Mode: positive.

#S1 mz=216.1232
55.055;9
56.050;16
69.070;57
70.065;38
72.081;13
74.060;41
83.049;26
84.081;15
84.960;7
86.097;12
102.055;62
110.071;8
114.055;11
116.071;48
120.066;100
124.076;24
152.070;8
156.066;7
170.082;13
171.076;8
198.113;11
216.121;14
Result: Likely formula C10H17NO4 ([M+H]+, ion C10H18NO4+). Likely class: Carboxylic acids and derivatives. Estimated probability 0.99. Observed at 1.0 min.
Annotated peaks: 55.055 C4H7+; 56.050 C3H6N+; 69.070 C5H9+; 70.065 C4H8N+; 72.081 C4H10N+; 74.060 C3H8NO+; 83.049 C5H7O+; 84.081 C5H10N+; 86.097 C5H12N+; 102.055 C4H8NO2+; 114.055 C5H8NO2+; 116.071 C5H10NO2+; 120.066 C4H10NO3+ loss of C6H8O; 124.076 C7H10NO+ loss of C3H8O3; 152.070 C8H10NO2+ loss of C2H8O2; 156.066 C7H10NO3+ loss of C3H8O; 170.082 C8H12NO3+ loss of C2H6O; 198.113 C10H16NO3+ loss of H2O; 216.121 precursor
Structure candidates for C10H17NO4 [M+H]+, most likely first: 2-(hex-2-enoylamino)-3-hydroxybutanoic acid, CCCC=CC(=O)NC(C(=O)O)C(C)O (in silico) 0.13; none of these 0.87

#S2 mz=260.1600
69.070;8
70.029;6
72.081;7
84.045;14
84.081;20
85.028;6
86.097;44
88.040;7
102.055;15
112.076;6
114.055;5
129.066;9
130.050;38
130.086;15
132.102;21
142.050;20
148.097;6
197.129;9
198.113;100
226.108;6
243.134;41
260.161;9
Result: Likely formula C11H21N3O4 ([M+H]+, ion C11H22N3O4+). Estimated probability 0.93. Observed at 1.1 min.
Annotated peaks: 69.070 C5H9+; 70.029 C3H4NO+; 72.081 C4H10N+; 84.045 C4H6NO+; 84.081 C5H10N+; 85.028 C4H5O2+; 86.097 C5H12N+; 88.040 C3H6NO2+; 102.055 C4H8NO2+; 112.076 C6H10NO+; 114.055 C5H8NO2+; 129.066 C5H9N2O2+; 130.050 C5H8NO3+; 130.086 C6H12NO2+; 132.102 C6H14NO2+; 142.050 C6H8NO3+; 148.097 C6H14NO3+; 197.129 C10H17N2O2+ loss of CH5NO2; 198.113 C10H16NO3+ loss of CH6N2O; 243.134 C11H19N2O4+ loss of NH3; 260.161 precursor

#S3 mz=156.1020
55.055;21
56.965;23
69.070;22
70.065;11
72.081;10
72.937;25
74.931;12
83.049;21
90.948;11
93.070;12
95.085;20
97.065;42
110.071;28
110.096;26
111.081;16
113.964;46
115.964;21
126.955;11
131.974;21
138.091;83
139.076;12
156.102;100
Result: Ion formula C8H14NO2+; adduct and structure open. Estimated probability 0.96. Observed at 1.1 min.
Annotated peaks: 55.055 C4H7+; 69.070 C5H9+ loss of C3H5NO2; 70.065 C4H8N+ loss of C4H6O2; 72.081 C4H10N+ loss of C4H4O2; 83.049 C5H7O+ loss of C3H7NO; 93.070 C7H9+ loss of CH5NO2; 95.085 C7H11+ loss of CH3NO2; 97.065 C6H9O+ loss of C2H5NO; 110.096 C7H12N+ loss of CH2O2; 111.081 C7H11O+ loss of CH3NO; 138.091 C8H12NO+ loss of H2O; 139.076 C8H11O2+ loss of NH3; 156.102 precursor

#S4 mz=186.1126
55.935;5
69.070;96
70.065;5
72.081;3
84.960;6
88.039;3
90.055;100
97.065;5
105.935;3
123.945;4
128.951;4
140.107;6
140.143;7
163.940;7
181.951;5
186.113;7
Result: Ion formula C9H16NO3+; adduct and structure open. Likely class: Carboxylic acids and derivatives. Estimated probability 1.00. Observed at 1.2 min.
Annotated peaks: 69.070 C5H9+; 70.065 C4H8N+; 90.055 C3H8NO2+ loss of C6H8O; 97.065 C6H9O+ loss of C3H7NO2; 140.107 C8H14NO+ loss of CH2O2; 186.113 precursor

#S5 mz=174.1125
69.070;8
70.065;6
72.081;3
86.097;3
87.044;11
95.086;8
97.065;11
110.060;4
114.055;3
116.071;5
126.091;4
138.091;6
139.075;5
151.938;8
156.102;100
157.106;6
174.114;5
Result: Likely formula C8H15NO3 ([M+H]+, ion C8H16NO3+). Estimated probability 0.93. Observed at 1.2 min.
Annotated peaks: 69.070 C5H9+; 70.065 C4H8N+; 87.044 C4H7O2+ loss of C4H9NO; 95.086 C7H11+ loss of CH5NO3; 97.065 C6H9O+ loss of C2H7NO2; 116.071 C5H10NO2+ loss of C3H6O; 126.091 C7H12NO+ loss of CH4O2; 138.091 C8H12NO+ loss of 2 H2O; 139.075 C8H11O2+ loss of H2O + NH3; 156.102 C8H14NO2+ loss of H2O; 174.114 precursor

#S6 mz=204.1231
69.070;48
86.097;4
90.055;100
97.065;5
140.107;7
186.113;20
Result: Ion formula C9H18NO4+; adduct and structure open. Likely class: Carboxylic acids and derivatives. Estimated probability 0.99. Observed at 1.2 min.
Annotated peaks: 69.070 C5H9+; 86.097 C5H12N+; 90.055 C3H8NO2+; 97.065 C6H9O+; 140.107 C8H14NO+ loss of CH2O2 + H2O; 186.113 C9H16NO3+ loss of H2O

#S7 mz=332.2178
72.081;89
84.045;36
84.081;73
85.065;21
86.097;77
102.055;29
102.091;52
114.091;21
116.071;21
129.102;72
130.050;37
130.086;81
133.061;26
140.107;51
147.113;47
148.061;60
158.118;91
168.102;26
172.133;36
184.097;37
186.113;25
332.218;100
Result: Likely formula C15H29N3O5 ([M+H]+, ion C15H30N3O5+). Estimated probability 0.92. Observed at 1.2 min.
Annotated peaks: 72.081 C4H10N+; 84.045 C4H6NO+; 84.081 C5H10N+; 85.065 C5H9O+; 86.097 C5H12N+; 102.055 C4H8NO2+; 102.091 C5H12NO+; 114.091 C6H12NO+; 116.071 C5H10NO2+; 129.102 C6H13N2O+; 130.050 C5H8NO3+; 130.086 C6H12NO2+; 133.061 C4H9N2O3+; 140.107 C8H14NO+; 147.113 C6H15N2O2+; 148.061 C5H10NO4+; 158.118 C8H16NO2+; 168.102 C9H14NO2+; 172.133 C9H18NO2+; 184.097 C9H14NO3+; 186.113 C9H16NO3+; 332.218 precursor

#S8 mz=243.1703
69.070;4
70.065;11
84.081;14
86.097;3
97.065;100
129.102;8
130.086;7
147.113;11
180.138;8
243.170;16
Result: Likely formula C12H22N2O3 ([M+H]+, ion C12H23N2O3+). Likely class: Carboxylic acids and derivatives. Estimated probability 0.99. Observed at 1.2 min.
Annotated peaks: 69.070 C5H9+; 70.065 C4H8N+; 84.081 C5H10N+; 97.065 C6H9O+; 129.102 C6H13N2O+; 130.086 C6H12NO2+; 147.113 C6H15N2O2+ loss of C6H8O; 180.138 C11H18NO+ loss of CH5NO2; 243.170 precursor

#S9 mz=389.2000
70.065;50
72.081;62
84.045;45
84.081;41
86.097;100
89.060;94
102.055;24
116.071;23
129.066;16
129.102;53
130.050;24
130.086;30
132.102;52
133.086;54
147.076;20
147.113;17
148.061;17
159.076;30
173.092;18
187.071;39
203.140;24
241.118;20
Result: Likely formula C16H28N4O7 ([M+H]+, ion C16H29N4O7+). Estimated probability 0.92. Observed at 1.3 min.
Annotated peaks: 70.065 C4H8N+; 72.081 C4H10N+; 84.045 C4H6NO+; 84.081 C5H10N+; 86.097 C5H12N+; 89.060 C4H9O2+; 102.055 C4H8NO2+; 116.071 C5H10NO2+; 129.066 C5H9N2O2+; 129.102 C6H13N2O+; 130.050 C5H8NO3+; 130.086 C6H12NO2+; 132.102 C6H14NO2+; 133.086 C6H13O3+; 147.076 C5H11N2O3+; 147.113 C6H15N2O2+; 148.061 C5H10NO4+; 159.076 C6H11N2O3+; 173.092 C7H13N2O3+; 187.071 C7H11N2O4+; 203.140 C9H19N2O3+; 241.118 C11H17N2O4+

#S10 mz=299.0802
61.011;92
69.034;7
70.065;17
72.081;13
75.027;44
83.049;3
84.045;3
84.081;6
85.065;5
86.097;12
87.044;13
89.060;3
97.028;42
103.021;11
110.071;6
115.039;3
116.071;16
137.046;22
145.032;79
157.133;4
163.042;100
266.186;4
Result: Formula C11H14N4O4S, ion [M+H]+. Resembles 5'-Methylthioinosine (CSCC1OC(n2cnc3c(=O)nc[nH]c32)C(O)C1O) but not peak for peak; possibly an isomer. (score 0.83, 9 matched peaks). Observed at 1.3 min.
Annotated peaks: 61.011 C2H5S+; 69.034 C4H5O+; 75.027 C3H7S+; 97.028 C5H5O2+; 103.021 C4H7OS+; 115.039 C5H7O3+; 137.046 C5H5N4O+; 145.032 C6H9O2S+; 163.042 C6H11O3S+

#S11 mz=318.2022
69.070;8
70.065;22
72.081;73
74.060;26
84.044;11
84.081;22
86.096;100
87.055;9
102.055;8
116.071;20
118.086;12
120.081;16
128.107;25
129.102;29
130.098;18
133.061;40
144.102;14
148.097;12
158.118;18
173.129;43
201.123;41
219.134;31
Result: Likely formula C14H27N3O5 ([M+H]+, ion C14H28N3O5+). Estimated probability 0.94. Observed at 1.3 min.
Annotated peaks: 69.070 C5H9+; 70.065 C4H8N+; 72.081 C4H10N+; 74.060 C3H8NO+; 84.044 C4H6NO+; 84.081 C5H10N+; 86.096 C5H12N+; 87.055 C3H7N2O+; 102.055 C4H8NO2+; 116.071 C5H10NO2+; 118.086 C5H12NO2+; 120.081 C8H10N+; 128.107 C7H14NO+; 129.102 C6H13N2O+; 130.098 C5H12N3O+; 133.061 C4H9N2O3+; 144.102 C7H14NO2+; 148.097 C6H14NO3+; 158.118 C8H16NO2+; 173.129 C8H17N2O2+; 201.123 C9H17N2O3+; 219.134 C9H19N2O4+ loss of C5H9NO
Structure candidates for C14H27N3O5 [M+H]+, most likely first: Val-Thr-Val, CC(C)C(N)C(=O)NC(C(=O)NC(C(=O)O)C(C)C)C(C)O 0.25; none of these 0.75

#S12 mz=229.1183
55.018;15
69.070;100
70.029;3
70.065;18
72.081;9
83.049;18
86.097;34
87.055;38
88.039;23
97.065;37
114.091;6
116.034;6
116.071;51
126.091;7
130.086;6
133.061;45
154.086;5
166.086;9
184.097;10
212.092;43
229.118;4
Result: Ion formula C10H17N2O4+; adduct and structure open. Likely class: Carboxylic acids and derivatives. Estimated probability 1.00. Observed at 1.3 min.
Annotated peaks: 55.018 C3H3O+; 69.070 C5H9+; 70.065 C4H8N+; 72.081 C4H10N+; 83.049 C5H7O+; 86.097 C5H12N+; 87.055 C3H7N2O+; 88.039 C3H6NO2+; 97.065 C6H9O+; 114.091 C6H12NO+; 116.034 C4H6NO3+; 116.071 C5H10NO2+; 126.091 C7H12NO+; 130.086 C6H12NO2+ loss of C4H5NO2; 133.061 C4H9N2O3+ loss of C6H8O; 154.086 C8H12NO2+ loss of C2H5NO2; 166.086 C9H12NO2+ loss of CH5NO2; 184.097 C9H14NO3+ loss of CH3NO; 212.092 C10H14NO4+ loss of NH3; 229.118 precursor

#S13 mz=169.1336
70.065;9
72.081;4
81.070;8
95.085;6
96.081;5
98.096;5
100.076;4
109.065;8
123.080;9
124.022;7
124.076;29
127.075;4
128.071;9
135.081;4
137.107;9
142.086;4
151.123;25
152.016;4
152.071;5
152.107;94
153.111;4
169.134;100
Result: Ion formula C9H17N2O+; adduct and structure open. Estimated probability 0.95. Observed at 1.4 min.
Annotated peaks: 70.065 C4H8N+ loss of C5H9NO; 72.081 C4H10N+ loss of C5H7NO; 81.070 C6H9+ loss of C3H8N2O; 95.085 C7H11+ loss of C2H6N2O; 96.081 C6H10N+ loss of C3H7NO; 98.096 C6H12N+ loss of C3H5NO; 100.076 C5H10NO+ loss of C4H7N; 109.065 C7H9O+ loss of C2H8N2; 123.080 C8H11O+ loss of CH6N2; 124.076 C7H10NO+ loss of C2H7N; 137.107 C8H13N2+ loss of CH4O; 151.123 C9H15N2+ loss of H2O; 152.107 C9H14NO+ loss of NH3; 169.134 precursor

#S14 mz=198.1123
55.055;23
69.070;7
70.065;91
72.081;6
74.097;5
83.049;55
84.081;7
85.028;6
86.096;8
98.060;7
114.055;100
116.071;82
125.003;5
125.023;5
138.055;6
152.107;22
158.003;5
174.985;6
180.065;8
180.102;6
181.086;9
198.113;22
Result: Ion formula C10H16NO3+; adduct and structure open. Likely class: Carboxylic acids and derivatives. Estimated probability 1.00. Observed at 1.4 min.
Annotated peaks: 55.055 C4H7+; 69.070 C5H9+; 70.065 C4H8N+; 72.081 C4H10N+; 74.097 C4H12N+; 83.049 C5H7O+; 84.081 C5H10N+; 85.028 C4H5O2+; 86.096 C5H12N+; 98.060 C5H8NO+; 114.055 C5H8NO2+ loss of C5H8O; 116.071 C5H10NO2+ loss of C5H6O; 125.023 C6H5O3+ loss of C4H11N; 138.055 C7H8NO2+ loss of C3H8O; 152.107 C9H14NO+ loss of CH2O2; 180.102 C10H14NO2+ loss of H2O; 181.086 C10H13O3+ loss of NH3; 198.113 precursor

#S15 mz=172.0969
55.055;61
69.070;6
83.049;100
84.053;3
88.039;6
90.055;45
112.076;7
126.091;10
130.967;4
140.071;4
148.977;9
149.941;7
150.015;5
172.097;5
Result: Ion formula C8H14NO3+; adduct and structure open. Likely class: Carboxylic acids and derivatives. Estimated probability 1.00. Observed at 1.4 min.
Annotated peaks: 55.055 C4H7+; 69.070 C5H9+; 83.049 C5H7O+ loss of C3H7NO2; 88.039 C3H6NO2+ loss of C5H8O; 90.055 C3H8NO2+ loss of C5H6O; 112.076 C6H10NO+ loss of C2H4O2; 126.091 C7H12NO+ loss of CH2O2; 172.097 precursor

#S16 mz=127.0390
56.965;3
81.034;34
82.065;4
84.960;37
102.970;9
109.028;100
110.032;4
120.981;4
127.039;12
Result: Ion formula C6H7O3+; adduct and structure open. Estimated probability 1.00. Observed at 1.4 min.
Annotated peaks: 81.034 C5H5O+ loss of CH2O2; 109.028 C6H5O2+ loss of H2O; 127.039 precursor

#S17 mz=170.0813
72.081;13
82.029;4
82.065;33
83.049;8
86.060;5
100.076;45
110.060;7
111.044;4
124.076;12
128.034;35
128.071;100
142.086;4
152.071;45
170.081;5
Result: Ion formula C8H12NO3+; adduct and structure open. Estimated probability 1.00. Observed at 1.4 min.
Annotated peaks: 72.081 C4H10N+ loss of C4H2O3; 82.065 C5H8N+ loss of C3H4O3; 83.049 C5H7O+ loss of C3H5NO2; 86.060 C4H8NO+ loss of C4H4O2; 100.076 C5H10NO+ loss of C3H2O2; 110.060 C6H8NO+ loss of C2H4O2; 111.044 C6H7O2+ loss of C2H5NO; 124.076 C7H10NO+ loss of CH2O2; 128.034 C5H6NO3+ loss of C3H6; 128.071 C6H10NO2+ loss of C2H2O; 142.086 C7H12NO2+ loss of CO; 152.071 C8H10NO2+ loss of H2O; 170.081 precursor

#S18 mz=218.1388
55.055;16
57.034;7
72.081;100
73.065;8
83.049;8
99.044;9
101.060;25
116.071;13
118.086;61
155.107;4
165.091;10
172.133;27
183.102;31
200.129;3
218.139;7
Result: Ion formula C10H20NO4+; adduct and structure open. Likely class: Carboxylic acids and derivatives. Estimated probability 1.00. Observed at 1.5 min.
Annotated peaks: 55.055 C4H7+; 57.034 C3H5O+; 72.081 C4H10N+; 73.065 C4H9O+; 83.049 C5H7O+; 99.044 C5H7O2+; 101.060 C5H9O2+; 116.071 C5H10NO2+; 118.086 C5H12NO2+; 155.107 C9H15O2+ loss of CH5NO2; 165.091 C10H13O2+ loss of 2 H2O + NH3; 172.133 C9H18NO2+ loss of CH2O2; 183.102 C10H15O3+ loss of H2O + NH3; 218.139 precursor

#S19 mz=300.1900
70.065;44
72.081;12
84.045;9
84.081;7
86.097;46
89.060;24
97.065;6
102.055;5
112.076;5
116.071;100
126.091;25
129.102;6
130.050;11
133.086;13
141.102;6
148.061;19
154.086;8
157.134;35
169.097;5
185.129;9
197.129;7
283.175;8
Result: Likely formula C14H25N3O4 ([M+H]+, ion C14H26N3O4+). Likely class: Carboxylic acids and derivatives. Estimated probability 0.95. Observed at 1.5 min.
Annotated peaks: 70.065 C4H8N+; 72.081 C4H10N+; 84.045 C4H6NO+; 84.081 C5H10N+; 86.097 C5H12N+; 97.065 C6H9O+; 102.055 C4H8NO2+; 112.076 C6H10NO+; 116.071 C5H10NO2+; 126.091 C7H12NO+; 129.102 C6H13N2O+; 130.050 C5H8NO3+; 141.102 C7H13N2O+; 148.061 C5H10NO4+; 154.086 C8H12NO2+; 157.134 C8H17N2O+; 169.097 C8H13N2O2+; 185.129 C9H17N2O2+; 197.129 C10H17N2O2+
Structure candidates for C14H25N3O4 [M+H]+, most likely first: Ala-Ile-Pro, CCC(C)C(NC(=O)C(C)N)C(=O)N1CCCC1C(=O)O 0.50; Ala-Leu-Pro, CC(C)CC(NC(=O)C(C)N)C(=O)N1CCCC1C(=O)O 0.04; Leu-Ala-Pro, CC(C)CC(N)C(=O)NC(C)C(=O)N1CCCC1C(=O)O 0.03; none of these 0.43

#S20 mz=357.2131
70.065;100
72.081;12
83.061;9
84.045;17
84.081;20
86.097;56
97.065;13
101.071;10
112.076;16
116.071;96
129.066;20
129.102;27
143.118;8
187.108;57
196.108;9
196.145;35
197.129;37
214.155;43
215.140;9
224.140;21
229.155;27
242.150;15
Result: Likely formula C16H28N4O5 ([M+H]+, ion C16H29N4O5+). Likely class: Carboxylic acids and derivatives. Estimated probability 0.98. Observed at 1.5 min.
Annotated peaks: 70.065 C4H8N+; 72.081 C4H10N+; 83.061 C4H7N2+; 84.045 C4H6NO+; 84.081 C5H10N+; 86.097 C5H12N+; 97.065 C6H9O+; 101.071 C4H9N2O+; 112.076 C6H10NO+; 116.071 C5H10NO2+; 129.066 C5H9N2O2+; 129.102 C6H13N2O+; 143.118 C7H15N2O+; 187.108 C8H15N2O3+; 196.108 C9H14N3O2+; 196.145 C10H18N3O+; 197.129 C10H17N2O2+; 214.155 C10H20N3O2+; 215.140 C10H19N2O3+; 224.140 C11H18N3O2+; 229.155 C11H21N2O3+; 242.150 C11H20N3O3+
Structure candidates for C16H28N4O5 [M+H]+, most likely first: Gln-Ile-Pro, CCC(C)C(NC(=O)C(N)CCC(N)=O)C(=O)N1CCCC1C(=O)O 0.14; Gln-Leu-Pro, CC(C)CC(NC(=O)C(N)CCC(N)=O)C(=O)N1CCCC1C(=O)O 0.08; none of these 0.78

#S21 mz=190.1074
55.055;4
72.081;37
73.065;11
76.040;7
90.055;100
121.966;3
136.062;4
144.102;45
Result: Ion formula C8H16NO4+; adduct and structure open. Likely class: Carboxylic acids and derivatives. Estimated probability 1.00. Observed at 1.5 min.
Annotated peaks: 72.081 C4H10N+; 73.065 C4H9O+; 76.040 C2H6NO2+; 90.055 C3H8NO2+; 144.102 C7H14NO2+ loss of CH2O2

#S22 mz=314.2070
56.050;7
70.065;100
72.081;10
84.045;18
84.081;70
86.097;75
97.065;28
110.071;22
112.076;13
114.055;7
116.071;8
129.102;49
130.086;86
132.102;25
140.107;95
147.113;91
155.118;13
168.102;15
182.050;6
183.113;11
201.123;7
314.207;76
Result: Likely formula C15H27N3O4 ([M+H]+, ion C15H28N3O4+). Estimated probability 0.81. Observed at 1.5 min.
Annotated peaks: 56.050 C3H6N+; 70.065 C4H8N+; 72.081 C4H10N+; 84.045 C4H6NO+; 84.081 C5H10N+; 86.097 C5H12N+; 97.065 C6H9O+; 110.071 C5H8N3+; 112.076 C6H10NO+; 114.055 C5H8NO2+; 116.071 C5H10NO2+; 129.102 C6H13N2O+; 130.086 C6H12NO2+; 132.102 C6H14NO2+; 140.107 C8H14NO+; 147.113 C6H15N2O2+; 155.118 C8H15N2O+; 168.102 C9H14NO2+; 183.113 C9H15N2O2+; 201.123 C9H17N2O3+; 314.207 precursor

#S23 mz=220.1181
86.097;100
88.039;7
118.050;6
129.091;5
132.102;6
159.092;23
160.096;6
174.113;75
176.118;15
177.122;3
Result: Likely formula C9H17NO5 ([M+H]+, ion C9H18NO5+). Likely class: Carboxylic acids and derivatives. Estimated probability 0.91. Observed at 1.6 min.
Annotated peaks: 86.097 C5H12N+; 88.039 C3H6NO2+; 118.050 C4H8NO3+; 129.091 C7H13O2+ loss of C2H5NO3; 132.102 C6H14NO2+ loss of C3H4O3; 174.113 C8H16NO3+ loss of CH2O2

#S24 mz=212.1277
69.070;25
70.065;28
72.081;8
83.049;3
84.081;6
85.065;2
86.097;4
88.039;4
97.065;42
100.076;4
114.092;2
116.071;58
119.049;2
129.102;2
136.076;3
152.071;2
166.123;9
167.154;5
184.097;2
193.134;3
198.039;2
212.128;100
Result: Ion formula C11H18NO3+; adduct and structure open. Estimated probability 1.00. Observed at 1.6 min.
Annotated peaks: 69.070 C5H9+; 70.065 C4H8N+; 72.081 C4H10N+; 83.049 C5H7O+; 84.081 C5H10N+; 85.065 C5H9O+; 86.097 C5H12N+; 88.039 C3H6NO2+; 97.065 C6H9O+; 100.076 C5H10NO+; 116.071 C5H10NO2+ loss of C6H8O; 136.076 C8H10NO+ loss of C3H8O2; 152.071 C8H10NO2+ loss of C3H8O; 166.123 C10H16NO+ loss of CH2O2; 212.128 precursor

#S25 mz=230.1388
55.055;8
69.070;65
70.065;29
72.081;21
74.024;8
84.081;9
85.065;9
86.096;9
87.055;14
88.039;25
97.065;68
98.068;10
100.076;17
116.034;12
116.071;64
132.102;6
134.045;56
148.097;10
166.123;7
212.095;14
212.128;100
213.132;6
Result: Likely formula C11H19NO4 ([M+H]+, ion C11H20NO4+). Estimated probability 0.99. Observed at 1.6 min.
Annotated peaks: 55.055 C4H7+; 69.070 C5H9+; 70.065 C4H8N+; 72.081 C4H10N+; 74.024 C2H4NO2+; 84.081 C5H10N+; 85.065 C5H9O+; 86.096 C5H12N+; 88.039 C3H6NO2+; 97.065 C6H9O+; 100.076 C5H10NO+; 116.034 C4H6NO3+; 116.071 C5H10NO2+; 132.102 C6H14NO2+ loss of C5H6O2; 134.045 C4H8NO4+ loss of C7H12; 148.097 C6H14NO3+ loss of C5H6O; 166.123 C10H16NO+ loss of CH2O2 + H2O; 212.128 C11H18NO3+ loss of H2O

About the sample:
Source given for the study: environmental samples
Instrument: Q Exactive
Preparation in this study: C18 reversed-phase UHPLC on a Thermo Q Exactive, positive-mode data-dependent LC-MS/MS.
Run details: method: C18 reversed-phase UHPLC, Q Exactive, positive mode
Study: EMP 500 Metabolomics
Keywords: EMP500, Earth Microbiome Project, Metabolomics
